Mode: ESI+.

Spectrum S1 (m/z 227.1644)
81.069 : 26.0 = C6H9+, 93.069 : 24.2 = C7H9+, 95.085 : 26.6 = C7H11+, 97.065 : 42.5 = C6H9O+, 105.071 : 29.1 = C8H9+, 107.086 : 43.5 = C8H11+, 109.064 : 29.3 = C7H9O+, 109.100 : 65.6 = C8H13+, 119.085 : 22.8 = C9H11+, 121.102 : 26.0, 123.080 : 100.0, 133.100 : 40.0 = C10H13+ (loss of C3H10O3), 149.096 : 23.0 = C10H13O+ (loss of C3H10O2), 151.112 : 51.3 = C10H15O+ (loss of C3H8O2)
ID: Ion C13H23O3+, likely [M+H]+ of C13H22O3; structure open. (p = 0.85). It comes off at 240 s.
Chance of each structure for C13H22O3 [M+H]+: 6,6-dimethyl-2,5,10-undecanetrione, CC(=O)CCCC(C)(C)C(=O)CCC(C)=O, p=0.18; other, p=0.82

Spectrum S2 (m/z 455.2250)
95.085 : 8.2 = C7H11+, 123.041 : 23.5, 123.081 : 15.9, 137.057 : 7.8, 139.007 : 6.3, 157.017 : 6.8, 179.107 : 6.4, 193.084 : 7.1, 197.073 : 6.4, 209.079 : 18.6, 223.094 : 7.6, 267.120 : 9.2, 295.152 : 8.3, 455.226 : 100.0 = C21H36NaO9+ precursor
ID: Best ion formula, uncertain: C21H36NaO9+. It comes off at 304 s.

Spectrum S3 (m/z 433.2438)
83.086 : 14.4 = C6H11+, 97.100 : 28.1 = C7H13+, 107.085 : 11.5 = C8H11+, 123.079 : 10.7, 125.096 : 56.7 = C8H13O+, 153.092 : 12.2 = C9H13O2+, 171.101 : 48.0 = C9H15O3+, 189.113 : 35.2 = C9H17O4+, 190.114 : 9.8, 227.127 : 100.0 = C12H19O4+, 228.132 : 16.7, 245.139 : 59.9 = C12H21O5+, 246.141 : 9.3, 415.232 : 20.7 = C21H35O8+ (loss of H2O)
ID: Best ion formula, uncertain: C21H37O9+. It comes off at 305 s.

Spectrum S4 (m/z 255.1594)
109.101 : 100.0 = C8H13+, 119.087 : 30.2 = C9H11+, 123.081 : 38.8, 123.117 : 25.8 = C9H15+, 125.097 : 23.7 = C8H13O+, 133.101 : 23.3 = C10H13+, 135.081 : 29.6 = C9H11O+, 137.096 : 68.4, 139.076 : 35.1 = C8H11O2+, 149.132 : 62.2 = C11H17+, 151.148 : 38.8 = C11H19+, 167.144 : 34.7 = C11H19O+ (loss of C3H4O3), 179.109 : 28.7, 195.139 : 82.0 = C12H19O2+ (loss of C2H4O2)
ID: Ion C14H23O4+, likely [M+H]+ of C14H22O4; structure open. (p = 0.93). It comes off at 317 s.

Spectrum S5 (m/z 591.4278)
123.043 : 7.7, 123.081 : 5.1, 137.059 : 3.9, 139.074 : 2.8, 181.085 : 3.3, 197.080 : 5.1, 255.123 : 5.3, 329.158 : 2.9, 411.365 : 100.0 = C29H47O+, 412.368 : 34.8, 413.372 : 5.5, 429.376 : 4.0 = C29H49O2+, 589.431 : 18.1, 591.431 : 3.1 = C35H59O7+ precursor
ID: Ion C35H59O7+, likely [M+H]+ of C35H58O7; structure open. (p = 0.90). It comes off at 474 s.
Chance of each structure for C35H58O7 [M+H]+: CCC(CCC(C)C1CCC2C3C(=O)C=C4CC(OC5OC(CO)C(O)C(O)C5O)CCC4(C)C3CCC12C)C(C)C, p=0.47; other, p=0.53

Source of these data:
Instrument: maXis
Run type: blank
Method: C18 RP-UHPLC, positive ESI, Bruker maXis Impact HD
Study: feeding study
Tags: human, fecal, swab wash test
Accession: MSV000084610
